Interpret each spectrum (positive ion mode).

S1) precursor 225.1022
207.0919 (100, C14H11N2+ (loss of H2O)), 225.1020 (49, C14H13N2O+ (precursor)), 172.0051 (4), 84.0812 (3), 206.0831 (3), 156.9959 (2), 66.9492 (2), 99.8791 (2), 73.0385 (2)
-> Ion formula C14H13N2O+; adduct and structure open. (p = 0.98). Retention time: 1.7 min.

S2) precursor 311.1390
311.1383 (100, C18H19N2O3+ (precursor)), 182.0842 (32, C12H10N2+•), 181.0763 (27, C12H9N2+), 285.0889 (19), 293.1280 (19), 275.1180 (19, C18H15N2O+ (loss of 2 H2O)), 281.1281 (12, C17H17N2O2+ (loss of CH2O)), 263.1184 (10, C17H15N2O+ (loss of CH4O2)), 74.0970 (10, C4H12N+), 267.0798 (9), 193.1342 (7), 195.0211 (7), 241.7785 (5), 110.9830 (5), 63.9115 (5), 151.0169 (5), 76.0290 (5)
-> Ion formula C18H19N2O3+; adduct and structure open. (p = 0.99). Retention time: 1.8 min.

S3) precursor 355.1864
211.1443 (100, C11H19N2O2+), 212.1281 (82, C11H18NO3+), 309.1815 (65, C16H25N2O4+ (loss of CH2O2)), 319.1650 (48, C17H23N2O4+ (loss of 2 H2O)), 194.1176 (44, C11H16NO2+), 220.7718 (30), 91.0582 (29), 70.0655 (28, C4H8N+), 97.0288 (23, C5H5O2+), 285.0104 (20), 98.0609 (19, C5H8NO+), 139.0867 (18, C7H11N2O+), 86.0970 (14, C5H12N+), 223.1431 (13), 167.0820 (13, C8H11N2O2+), 221.1275 (13), 166.1228 (10, C10H16NO+), 73.0472 (10), 235.1096 (10), 312.1064 (9), 190.0514 (7), 164.1074 (7, C10H14NO+), 51.0538 (6), 155.1566 (6), 251.9669 (6), 156.9438 (5)
-> C17H27N2O6+; most likely C17H26N2O6 as [M+H]+. No structure assigned. (p = 0.85). Retention time: 2.0 min.
Ranked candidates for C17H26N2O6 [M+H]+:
CC(C)CC1C(=O)N2CCCC2C2(O)OC(C(=O)O)(C(C)C)C(=O)N12 (0.48)
not listed (0.52)

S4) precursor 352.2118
334.2011 (100, C19H28NO4+ (loss of H2O)), 352.2119 (63, C19H30NO5+ (precursor)), 316.1902 (14), 185.1311 (6), 292.1536 (5), 296.1509 (4), 175.1489 (4), 203.1438 (3), 114.0556 (3), 303.3279 (3), 104.9943 (3), 153.0942 (3), 145.1922 (3), 119.0855 (2)
-> Ion formula C19H30NO5+; adduct and structure open. (p = 1.00). Retention time: 2.0 min.
Ranked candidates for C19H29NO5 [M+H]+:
dipivefrin, CNCC(O)c1ccc(OC(=O)C(C)(C)C)c(OC(=O)C(C)(C)C)c1 (0.14)
not listed (0.86)

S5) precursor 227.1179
209.1073 (100, C14H13N2+ (loss of H2O)), 218.8222 (17), 227.1184 (16, C14H15N2O+ (precursor)), 86.0971 (8), 209.1302 (5), 153.0544 (5), 69.0340 (3), 167.0896 (3), 220.9898 (2)
-> Ion formula C14H15N2O+; adduct and structure open. (p = 1.00). Retention time: 2.2 min.

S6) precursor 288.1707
179.1180 (100, C10H15N2O+), 207.1129 (72, C11H15N2O2+ (loss of C5H7N)), 288.1698 (59, C16H22N3O2+ (precursor)), 70.0658 (33, C4H8N+), 96.0811 (23, C6H10N+), 82.0658 (23, C5H8N+), 146.0964 (21, C10H12N+), 179.0809 (17), 134.0964 (15, C9H12N+), 148.1119 (13, C10H14N+), 243.1488 (9, C15H19N2O+ (loss of CH3NO)), 151.0869 (5, C8H11N2O+), 57.8895 (5), 169.9695 (4)
-> Ion formula C16H22N3O2+; adduct and structure open. (p = 0.95). Retention time: 2.3 min.

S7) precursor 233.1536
233.1533 (100, C15H21O2+ (precursor)), 69.0705 (36, C5H9+), 173.1326 (35, C13H17+ (loss of C2H4O2)), 191.1431 (28, C13H19O+ (loss of C2H2O)), 145.1012 (21, C11H13+ (loss of C4H8O2)), 205.1575 (17), 187.1486 (17, C14H19+ (loss of CH2O2)), 215.1413 (16), 177.0908 (15, C11H13O2+ (loss of C4H8)), 187.0883 (14), 121.1014 (14, C9H13+), 119.0854 (13, C9H11+), 175.1113 (12, C12H15O+ (loss of C3H6O)), 163.1116 (12, C11H15O+ (loss of C4H6O)), 173.0708 (11), 105.0700 (11, C8H9+), 185.0705 (11), 107.0855 (11, C8H11+), 133.1010 (11, C10H13+), 189.1277 (10, C13H17O+ (loss of C2H4O)), 69.0340 (10, C4H5O+), 131.0852 (10, C10H11+), 135.0804 (10, C9H11O+ (loss of C6H10O)), 165.0908 (10, C10H13O2+ (loss of C5H8)), 149.0961 (9, C10H13O+ (loss of C5H8O)), 174.0786 (9), 215.0818 (9), 191.1067 (9, C12H15O2+ (loss of C3H6))
-> Ion formula C15H21O2+; adduct and structure open. (p = 0.99). Retention time: 2.4 min.

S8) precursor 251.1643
233.1538 (100, C15H21O2+ (loss of H2O)), 251.1643 (84, C15H23O3+ (precursor)), 209.1175 (65, C12H17O3+ (loss of C3H6)), 205.1584 (39, C14H21O+ (loss of CH2O2)), 187.1482 (23, C14H19+ (loss of CH2O2 + H2O)), 173.1324 (22, C13H17+ (loss of C2H6O3)), 145.1014 (22, C11H13+), 119.0859 (20, C9H11+), 159.0803 (19), 175.1475 (19), 189.1278 (19, C13H17O+ (loss of C2H6O2)), 121.1014 (19, C9H13+), 177.0908 (18, C11H13O2+ (loss of C4H10O)), 203.1428 (18, C14H19O+ (loss of CH4O2)), 177.1636 (18, C13H21+ (loss of C2H2O3)), 107.0858 (16, C8H11+), 147.0798 (15, C10H11O+), 215.1435 (14, C15H19O+ (loss of 2 H2O)), 221.1543 (14, C14H21O2+ (loss of CH2O)), 121.0649 (13, C8H9O+), 69.0705 (13, C5H9+), 133.1012 (12, C10H13+), 163.0752 (12, C10H11O2+ (loss of C5H12O)), 135.0805 (11, C9H11O+), 173.0961 (10, C12H13O+ (loss of C3H10O2)), 191.1432 (9, C13H19O+ (loss of C2H4O2)), 191.1055 (9), 69.0340 (9, C4H5O+)
-> C15H23O3+; most likely C15H22O3 as [M+H]+. No structure assigned. (p = 1.00). Retention time: 2.4 min.
Ranked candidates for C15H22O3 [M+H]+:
Warburganal, CC1(C)CCCC2(C)C1CC=C(C=O)C2(O)C=O (0.26)
CC1(C)CCCC2(C)C3=C(COC3O)C(=O)CC12 (0.05)
Drechslerine F, CC(C)C1CCC2(C)C3COC(=O)C3C1C21CO1 (0.04)
not listed (0.65)

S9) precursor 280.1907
280.1906 (100, C16H26NO3+ (precursor)), 262.1800 (70, C16H24NO2+ (loss of H2O)), 234.1850 (19, C15H24NO+ (loss of CH2O2)), 179.1303 (4), 221.0319 (3), 221.0072 (2), 244.1702 (2), 74.0968 (2), 178.1218 (2), 122.0606 (2), 207.1382 (2), 262.1093 (1), 136.0760 (1), 232.1153 (1), 167.8938 (1), 192.1387 (1)
-> C16H26NO3+; most likely C16H25NO3 as [M+H]+. No structure assigned. (p = 0.97). Retention time: 2.7 min.

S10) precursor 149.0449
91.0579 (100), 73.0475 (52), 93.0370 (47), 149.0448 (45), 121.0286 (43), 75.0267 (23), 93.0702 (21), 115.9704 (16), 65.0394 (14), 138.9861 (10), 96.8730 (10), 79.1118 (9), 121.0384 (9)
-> No annotation. Retention time: 2.7 min.

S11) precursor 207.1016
207.1017 (100, C12H15O3+ (precursor)), 178.0990 (30, C11H14O2+•), 165.0913 (24, C10H13O2+ (loss of C2H2O)), 161.0964 (17, C11H13O+ (loss of CH2O2)), 165.1137 (16), 133.1010 (13, C10H13+ (loss of C2H2O3)), 105.0701 (12, C8H9+), 137.0962 (11, C9H13O+ (loss of C3H2O2)), 119.0860 (8, C9H11+ (loss of C3H4O3)), 179.1065 (8, C11H15O2+ (loss of CO)), 161.1326 (8), 189.1272 (7), 121.0285 (7, C7H5O2+ (loss of C5H10O)), 189.0547 (6), 69.0341 (6, C4H5O+), 109.1014 (5, C8H13+ (loss of C4H2O3)), 189.0743 (5), 161.0600 (5, C10H9O2+ (loss of C2H6O)), 133.0647 (5, C9H9O+ (loss of C3H6O2)), 123.0806 (5, C8H11O+ (loss of C4H4O2)), 121.1012 (5, C9H13+ (loss of C3H2O3)), 147.0805 (5, C10H11O+ (loss of C2H4O2)), 148.0867 (5), 83.0611 (5), 137.0229 (4, C7H5O3+ (loss of C5H10)), 95.0861 (4, C7H11+), 107.0857 (4, C8H11+), 89.0602 (4)
-> Ion formula C12H15O3+; adduct and structure open. (p = 0.99). Retention time: 2.7 min.

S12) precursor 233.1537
191.1430 (100, C13H19O+ (loss of C2H2O)), 233.1535 (59, C15H21O2+ (precursor)), 173.1326 (53, C13H17+ (loss of C2H4O2)), 191.0702 (39), 119.0858 (26, C9H11+), 163.1481 (18, C12H19+ (loss of C3H2O2)), 107.0859 (14, C8H11+), 145.1011 (13, C11H13+ (loss of C4H8O2)), 133.1013 (13, C10H13+), 131.0857 (12, C10H11+), 105.0703 (12, C8H9+), 163.0755 (11, C10H11O2+ (loss of C5H10)), 121.1014 (11, C9H13+), 69.0705 (10, C5H9+), 135.0804 (7, C9H11O+ (loss of C6H10O)), 215.1427 (7, C15H19O+ (loss of H2O)), 187.1483 (7, C14H19+ (loss of CH2O2)), 135.1172 (7, C10H15+ (loss of C5H6O2)), 149.0961 (6, C10H13O+ (loss of C5H8O)), 177.0918 (6, C11H13O2+ (loss of C4H8)), 189.1637 (5, C14H21+ (loss of CO2)), 147.1168 (5, C11H15+ (loss of C4H6O2)), 159.0810 (5, C11H11O+ (loss of C4H10O)), 93.0705 (5, C7H9+), 189.1275 (4, C13H17O+ (loss of C2H4O)), 95.0863 (4, C7H11+), 165.0913 (4), 81.0703 (4)
-> Ion formula C15H21O2+; adduct and structure open. (p = 1.00). Retention time: 2.7 min.

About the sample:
Organisms in the study include: Botrytis cinerea, Bacillus subtilis
MS platform: Q Exactive HF
Method: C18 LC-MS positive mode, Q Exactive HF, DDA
Study: Botrytis-Bacillus - Interaction
Keywords: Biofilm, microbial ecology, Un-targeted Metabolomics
